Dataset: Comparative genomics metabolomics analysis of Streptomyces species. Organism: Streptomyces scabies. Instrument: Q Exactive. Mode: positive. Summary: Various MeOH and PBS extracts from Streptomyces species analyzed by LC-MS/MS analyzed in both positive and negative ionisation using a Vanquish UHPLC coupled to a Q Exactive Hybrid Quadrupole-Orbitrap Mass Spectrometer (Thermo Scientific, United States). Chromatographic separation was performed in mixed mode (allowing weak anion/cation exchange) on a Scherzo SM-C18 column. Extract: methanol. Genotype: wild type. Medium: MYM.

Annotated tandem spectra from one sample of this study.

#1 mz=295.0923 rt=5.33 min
{MZ 84.0450 INT 28.0 = C4H6NO+, MZ 86.0606 INT 67.0 = C4H8NO+, MZ 112.0396 INT 42.7 = C5H6NO2+, MZ 124.0395 INT 100.0 = C6H6NO2+, MZ 128.0708 INT 4.9 = C6H10NO2+, MZ 130.0500 INT 76.4 = C5H8NO3+, MZ 154.0499 INT 37.1 = C7H8NO3+, MZ 172.0604 INT 18.2 = C7H10NO4+, MZ 295.0924 INT 23.5 = C13H15N2O6+ (precursor)}
-> Best ion formula, uncertain: C13H15N2O6+.

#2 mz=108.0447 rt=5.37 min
{MZ 71.9301 INT 3.0, MZ 80.0501 INT 67.1 = C5H6N+ (CO lost), MZ 81.0342 INT 12.1 = C5H5O+ (HCN lost), MZ 96.0449 INT 3.9, MZ 108.0448 INT 100.0 = C6H6NO+ (precursor)}
-> The ion is C6H6NO+.

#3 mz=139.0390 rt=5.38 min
{MZ 83.0134 INT 51.9 = C4H3O2+ (C3H4O lost), MZ 83.0497 INT 8.4 = C5H7O+ (C2O2 lost), MZ 91.0548 INT 4.1, MZ 93.0452 INT 43.9, MZ 93.0704 INT 11.8, MZ 95.0496 INT 6.7 = C6H7O+ (CO2 lost), MZ 97.0654 INT 4.8, MZ 101.0237 INT 10.1 = C4H5O3+ (C3H2 lost), MZ 111.0444 INT 100.0 = C6H7O2+ (CO lost), MZ 111.0808 INT 4.6, MZ 121.0287 INT 6.4 = C7H5O2+ (H2O lost), MZ 121.0398 INT 7.7, MZ 121.0482 INT 4.4, MZ 121.0651 INT 4.6, MZ 121.0762 INT 4.7, MZ 139.0391 INT 9.1 = C7H7O3+ (precursor)}
-> The ion is C7H7O3+.

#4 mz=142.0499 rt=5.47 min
{MZ 70.0658 INT 18.8 = C4H8N+ (C2O3 lost), MZ 72.0451 INT 9.1 = C3H6NO+ (C3H2O2 lost), MZ 73.0291 INT 5.4 = C3H5O2+ (C3H3NO lost), MZ 79.0548 INT 9.0, MZ 81.0705 INT 30.7, MZ 82.0293 INT 7.9 = C4H4NO+ (C2H4O2 lost), MZ 86.0606 INT 5.3 = C4H8NO+ (C2O2 lost), MZ 96.0448 INT 50.6 = C5H6NO+ (CH2O2 lost), MZ 96.0812 INT 32.8, MZ 98.0605 INT 13.7 = C5H8NO+ (CO2 lost), MZ 99.0921 INT 5.1, MZ 100.0397 INT 100.0 = C4H6NO2+ (C2H2O lost), MZ 100.0952 INT 11.4, MZ 114.0552 INT 33.5 = C5H8NO2+ (CO lost), MZ 114.0917 INT 7.2, MZ 124.0397 INT 4.2 = C6H6NO2+ (H2O lost), MZ 124.0759 INT 84.7, MZ 142.0499 INT 23.4 = C6H8NO3+ (precursor)}
-> The ion is C6H8NO3+.

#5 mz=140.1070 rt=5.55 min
{MZ 72.0815 INT 16.0 = C4H10N+ (C4H4O lost), MZ 81.0341 INT 11.3 = C5H5O+ (C3H9N lost), MZ 81.0705 INT 15.5 = C6H9+ (C2H5NO lost), MZ 84.0450 INT 9.5 = C4H6NO+ (C4H8 lost), MZ 93.0704 INT 5.1 = C7H9+ (CH5NO lost), MZ 95.0860 INT 100.0 = C7H11+ (CH3NO lost), MZ 97.1016 INT 13.7 = C7H13+ (HNCO lost), MZ 98.0605 INT 17.5 = C5H8NO+ (C3H6 lost), MZ 98.0969 INT 14.2 = C6H12N+ (C2H2O lost), MZ 112.0396 INT 6.6, MZ 112.0760 INT 7.3 = C6H10NO+ (C2H4 lost), MZ 116.9660 INT 8.4, MZ 122.0602 INT 4.3, MZ 122.0965 INT 5.1 = C8H12N+ (H2O lost), MZ 123.0806 INT 39.2 = C8H11O+ (NH3 lost), MZ 140.1070 INT 71.9 = C8H14NO+ (precursor)}
-> The ion is C8H14NO+.

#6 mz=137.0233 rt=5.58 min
{MZ 81.0341 INT 100.0 = C5H5O+ (C2O2 lost), MZ 81.0704 INT 7.3, MZ 91.0548 INT 9.2, MZ 92.0581 INT 8.5, MZ 93.0704 INT 6.1, MZ 109.0288 INT 42.3 = C6H5O2+ (CO lost), MZ 109.0652 INT 5.5, MZ 137.0235 INT 20.3 = C7H5O3+ (precursor)}
-> The ion is C7H5O3+.

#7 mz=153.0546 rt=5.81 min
{MZ 79.0548 INT 23.6 = C6H7+ (C2H2O3 lost), MZ 85.0290 INT 8.1 = C4H5O2+ (C4H4O lost), MZ 93.0339 INT 3.1 = C6H5O+ (C2H4O2 lost), MZ 95.0132 INT 59.8 = C5H3O2+ (C3H6O lost), MZ 95.0496 INT 4.9 = C6H7O+ (C2H2O2 lost), MZ 107.0495 INT 46.4 = C7H7O+ (CH2O2 lost), MZ 107.0858 INT 3.1, MZ 108.0528 INT 31.6, MZ 111.0444 INT 11.6 = C6H7O2+ (C2H2O lost), MZ 135.0441 INT 71.9 = C8H7O2+ (H2O lost), MZ 153.0546 INT 100.0 = C8H9O3+ (precursor)}
-> The ion is C8H9O3+.

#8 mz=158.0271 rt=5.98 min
{MZ 70.0658 INT 2.0 = C4H8N+ (C2O2S lost), MZ 71.0496 INT 0.7 = C4H7O+ (C2HNOS lost), MZ 74.0243 INT 0.8 = C2H4NO2+ (C4H4S lost), MZ 84.0448 INT 1.3 = C4H6NO+ (C2H2OS lost), MZ 84.0813 INT 1.3, MZ 86.0606 INT 1.8 = C4H8NO+ (C2OS lost), MZ 96.0447 INT 0.8 = C5H6NO+ (CH2OS lost), MZ 97.0081 INT 2.4, MZ 98.0605 INT 8.1 = C5H8NO+ (COS lost), MZ 99.0445 INT 0.9 = C5H7O2+ (CHNS lost), MZ 102.0916 INT 0.7, MZ 106.9922 INT 0.8, MZ 112.0218 INT 8.2 = C5H6NS+ (CH2O2 lost), MZ 112.0476 INT 0.9, MZ 112.0590 INT 0.7, MZ 112.0760 INT 4.6, MZ 113.0058 INT 0.9 = C5H5OS+ (CH3NO lost), MZ 113.0297 INT 12.5, MZ 113.0603 INT 0.7, MZ 114.0372 INT 1.8 = C5H8NS+ (CO2 lost), MZ 116.0707 INT 1.7, MZ 116.9665 INT 0.9, MZ 125.0027 INT 4.4, MZ 130.0651 INT 4.6, MZ 140.0172 INT 1.6 = C6H6NOS+ (H2O lost), MZ 140.0342 INT 5.6, MZ 140.0706 INT 8.0, MZ 158.0271 INT 100.0 = C6H8NO2S+ (precursor)}
-> Likely formula C6H7NO2S ([M+H]+, ion C6H8NO2S+).
Candidates for C6H7NO2S [M+H]+, with the chance of each: Cc1ncsc1CC(=O)O 27%; something else 73%

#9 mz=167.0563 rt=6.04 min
{MZ 79.0548 INT 2.0, MZ 83.0610 INT 20.3 = C4H7N2+ (C2N2O2 lost), MZ 84.0450 INT 9.4 = C4H6NO+ (C2HN3O lost), MZ 84.9601 INT 3.0, MZ 93.0704 INT 3.6, MZ 107.0860 INT 4.7, MZ 107.9064 INT 10.3, MZ 108.0449 INT 2.0, MZ 109.1015 INT 1.9, MZ 110.0353 INT 47.7 = C4H4N3O+ (C2H3NO lost), MZ 113.9640 INT 5.1, MZ 121.0653 INT 3.0, MZ 121.0843 INT 6.3, MZ 121.1013 INT 2.7, MZ 125.0711 INT 31.1, MZ 125.9168 INT 5.7, MZ 128.0456 INT 8.4 = C4H6N3O2+ (C2HN lost), MZ 131.9744 INT 3.7, MZ 139.0865 INT 4.7, MZ 139.1230 INT 8.8, MZ 143.9272 INT 18.3, MZ 148.9324 INT 1.9, MZ 149.0598 INT 4.3, MZ 149.1075 INT 3.5, MZ 149.1323 INT 2.0, MZ 149.9406 INT 3.1, MZ 167.0565 INT 100.0 = C6H7N4O2+ (precursor)}
-> Likely formula C6H6N4O2 ([M+H]+, ion C6H7N4O2+).
Candidates for C6H6N4O2 [M+H]+, with the chance of each: 1-Methylxanthine, Cn1c(=O)[nH]c2nc[nH]c2c1=O 48%; 3-imino-5-methylpyrrolo[3,4-c]pyrazole-4,6-diol, Cn1c(O)c2c(c1O)C(=N)N=N2 7%; something else 45%

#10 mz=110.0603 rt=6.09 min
{MZ 80.0501 INT 4.4 = C5H6N+ (CH2O lost), MZ 81.0341 INT 9.0 = C5H5O+ (CH3N lost), MZ 82.0372 INT 1.7, MZ 82.0657 INT 30.3 = C5H8N+ (CO lost), MZ 83.0497 INT 13.6 = C5H7O+ (HCN lost), MZ 92.0499 INT 1.3 = C6H6N+ (H2O lost), MZ 110.0604 INT 100.0 = C6H8NO+ (precursor)}
-> The ion is C6H8NO+.

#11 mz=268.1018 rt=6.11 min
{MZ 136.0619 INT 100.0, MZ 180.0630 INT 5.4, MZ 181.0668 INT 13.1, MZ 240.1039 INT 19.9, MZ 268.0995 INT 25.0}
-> No confident match or formula.

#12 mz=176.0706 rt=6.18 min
{MZ 91.0547 INT 24.0 = C7H7+ (C3H3NO2 lost), MZ 114.0917 INT 8.0, MZ 119.0494 INT 33.8 = C8H7O+ (C2H3NO lost), MZ 132.0808 INT 6.3 = C9H10N+ (CO2 lost), MZ 136.0757 INT 100.0, MZ 160.0757 INT 9.9}
-> The ion is C10H10NO2+.

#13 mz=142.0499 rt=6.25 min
{MZ 72.0450 INT 8.3 = C3H6NO+ (C3H2O2 lost), MZ 72.9378 INT 9.0, MZ 78.0344 INT 6.5 = C5H4N+ (CH2O2 + H2O lost), MZ 86.0606 INT 11.1 = C4H8NO+ (C2O2 lost), MZ 90.9482 INT 6.4, MZ 96.0449 INT 26.5 = C5H6NO+ (CH2O2 lost), MZ 100.0398 INT 6.9 = C4H6NO2+ (C2H2O lost), MZ 100.0761 INT 42.7, MZ 113.9640 INT 12.5, MZ 124.0395 INT 100.0 = C6H6NO2+ (H2O lost), MZ 124.0757 INT 4.8, MZ 125.0474 INT 5.4, MZ 131.9744 INT 9.9, MZ 142.0498 INT 11.1 = C6H8NO3+ (precursor)}
-> Likely formula C6H7NO3 ([M+H]+, ion C6H8NO3+).

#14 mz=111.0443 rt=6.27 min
{MZ 82.0375 INT 7.8, MZ 82.0421 INT 4.1, MZ 82.0658 INT 4.6, MZ 83.0497 INT 100.0 = C5H7O+ (CO lost), MZ 83.0690 INT 24.2, MZ 84.0531 INT 12.4, MZ 88.0048 INT 4.5, MZ 93.0704 INT 4.9, MZ 94.0293 INT 5.3, MZ 111.0443 INT 68.8 = C6H7O2+ (precursor)}
-> The ion is C6H7O2+. Possibly formed in the source.

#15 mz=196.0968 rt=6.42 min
{MZ 84.0814 INT 3.9 = C5H10N+, MZ 95.0496 INT 5.1 = C6H7O+, MZ 95.0861 INT 4.0 = C7H11+, MZ 96.0448 INT 12.1 = C5H6NO+, MZ 108.0814 INT 5.9 = C7H10N+ (C3H4O3 lost), MZ 109.1014 INT 5.4 = C8H13+ (C2HNO3 lost), MZ 112.0760 INT 19.0 = C6H10NO+ (C4H4O2 lost), MZ 123.1171 INT 17.1, MZ 126.0384 INT 3.8, MZ 136.0758 INT 92.8 = C8H10NO+ (C2H4O2 lost), MZ 150.0555 INT 4.6 = C8H8NO2+ (C2H6O lost), MZ 150.0910 INT 4.9 = C9H12NO+ (CH2O2 lost), MZ 151.1482 INT 11.7, MZ 154.0863 INT 5.9 = C8H12NO2+ (C2H2O lost), MZ 172.9420 INT 4.4, MZ 178.0851 INT 8.6, MZ 179.0703 INT 7.8 = C10H11O3+ (NH3 lost), MZ 181.0730 INT 3.9, MZ 190.9533 INT 7.9, MZ 196.0968 INT 100.0 = C10H14NO3+ (precursor)}
-> Likely formula C10H13NO3 ([M+H]+, ion C10H14NO3+).

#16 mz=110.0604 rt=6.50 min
{MZ 80.0501 INT 10.8 = C5H6N+ (CH2O lost), MZ 81.0341 INT 23.9 = C5H5O+ (CH3N lost), MZ 82.0657 INT 71.4 = C5H8N+ (CO lost), MZ 83.0497 INT 37.3 = C5H7O+ (HCN lost), MZ 110.0604 INT 100.0 = C6H8NO+ (precursor)}
-> The ion is C6H8NO+.

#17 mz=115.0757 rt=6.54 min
{MZ 70.0659 INT 9.8, MZ 70.9586 INT 4.8, MZ 72.9378 INT 4.4, MZ 73.0655 INT 60.4 = C4H9O+ (C2H2O lost), MZ 87.0446 INT 24.2 = C4H7O2+ (C2H4 lost), MZ 87.0557 INT 4.0, MZ 88.9690 INT 20.2, MZ 90.9481 INT 5.5, MZ 97.0288 INT 10.5, MZ 97.0653 INT 100.0 = C6H9O+ (H2O lost), MZ 105.9351 INT 4.4, MZ 106.9794 INT 7.8, MZ 115.0756 INT 49.0 = C6H11O2+ (precursor)}
-> Likely formula C6H10O2 ([M+H]+, ion C6H11O2+). Likely class: Lactones.
Candidates for C6H10O2 [M+H]+, with the chance of each: 5-Hexanolide, CC1CCCC(=O)O1 18%; 3-hexenoic acid, CCC=CCC(=O)O 8%; Hexane-2,5-dione, CC(=O)CCC(C)=O 4%; 4-ethyl-4-methyloxetan-2-one, CCC1(C)CC(=O)O1 3%; Gamma-Caprolactone, CCC1CCC(=O)O1 3%; something else 64%

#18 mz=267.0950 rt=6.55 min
{MZ 74.0608 INT 9.7 = C3H8NO+, MZ 121.0845 INT 4.6, MZ 136.0619 INT 100.0, MZ 152.0569 INT 4.5, MZ 167.0902 INT 4.0, MZ 180.0634 INT 15.2 = C7H11NNaO3+ (C3H5NO2 lost), MZ 181.0667 INT 24.7, MZ 239.0997 INT 4.1 = C9H16N2NaO4+ (CO lost), MZ 240.1036 INT 40.2}
-> Likely formula C10H16N2O5 ([M+Na]+, ion C10H16N2NaO5+). This ion alone may not settle the call.

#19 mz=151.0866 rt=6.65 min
{MZ 79.0549 INT 6.4 = C6H7+ (C2H4N2O lost), MZ 80.0499 INT 3.1 = C5H6N+ (C3H5NO lost), MZ 81.0339 INT 2.5 = C5H5O+ (C3H6N2 lost), MZ 81.0704 INT 6.6 = C6H9+ (C2H2N2O lost), MZ 91.0546 INT 3.9 = C7H7+ (CH4N2O lost), MZ 93.0702 INT 2.3 = C7H9+ (CH2N2O lost), MZ 95.0497 INT 38.7 = C6H7O+ (C2H4N2 lost), MZ 95.0861 INT 10.1 = C7H11+ (CN2O lost), MZ 105.0702 INT 10.1, MZ 106.0654 INT 2.8 = C7H8N+ (CH3NO lost), MZ 107.0857 INT 4.6, MZ 108.0684 INT 2.5, MZ 109.0651 INT 8.5 = C7H9O+ (CH2N2 lost), MZ 109.0764 INT 6.1 = C6H9N2+ (C2H2O lost), MZ 109.1016 INT 6.0, MZ 113.0348 INT 10.2, MZ 121.0760 INT 3.8 = C7H9N2+ (CH2O lost), MZ 123.0444 INT 15.2, MZ 123.0809 INT 6.1, MZ 123.0914 INT 5.2 = C7H11N2+ (CO lost), MZ 123.9644 INT 5.1, MZ 125.0708 INT 4.1 = C6H9N2O+ (C2H2 lost), MZ 125.9614 INT 5.4, MZ 128.0188 INT 3.1, MZ 133.0652 INT 4.5, MZ 133.0760 INT 35.2 = C8H9N2+ (H2O lost), MZ 148.9768 INT 9.3, MZ 151.0864 INT 100.0 = C8H11N2O+ (precursor)}
-> The ion is C8H11N2O+.

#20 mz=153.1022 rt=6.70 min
{MZ 70.0658 INT 41.9 = C4H8N+ (C4H5NO lost), MZ 71.0498 INT 93.3 = C4H7O+ (C4H6N2 lost), MZ 72.9378 INT 33.3, MZ 79.0548 INT 11.5 = C6H7+ (C2H6N2O lost), MZ 81.0341 INT 100.0 = C5H5O+ (C3H8N2 lost), MZ 81.0705 INT 37.7 = C6H9+ (C2H4N2O lost), MZ 82.0657 INT 18.9 = C5H8N+ (C3H5NO lost), MZ 83.0133 INT 10.6, MZ 84.0814 INT 9.1 = C5H10N+ (C3H3NO lost), MZ 90.9482 INT 19.2, MZ 91.0548 INT 12.8 = C7H7+ (CH6N2O lost), MZ 95.0497 INT 30.3 = C6H7O+ (C2H6N2 lost), MZ 95.0860 INT 11.1 = C7H11+ (CH2N2O lost), MZ 99.0445 INT 55.2, MZ 99.0921 INT 23.7 = C5H11N2+ (C3H2O lost), MZ 108.9586 INT 10.1, MZ 109.0287 INT 54.1, MZ 109.0652 INT 44.0 = C7H9O+ (CH4N2 lost), MZ 109.1014 INT 13.6, MZ 110.1048 INT 13.6, MZ 113.0712 INT 10.7 = C5H9N2O+ (C3H4 lost), MZ 113.9640 INT 41.7, MZ 127.0392 INT 23.4, MZ 127.0867 INT 92.0 = C6H11N2O+ (C2H2 lost), MZ 131.9744 INT 29.6, MZ 137.0167 INT 8.8, MZ 137.0595 INT 40.6, MZ 137.0710 INT 18.0 = C7H9N2O+ (CH4 lost)}
-> The ion is C8H13N2O+.
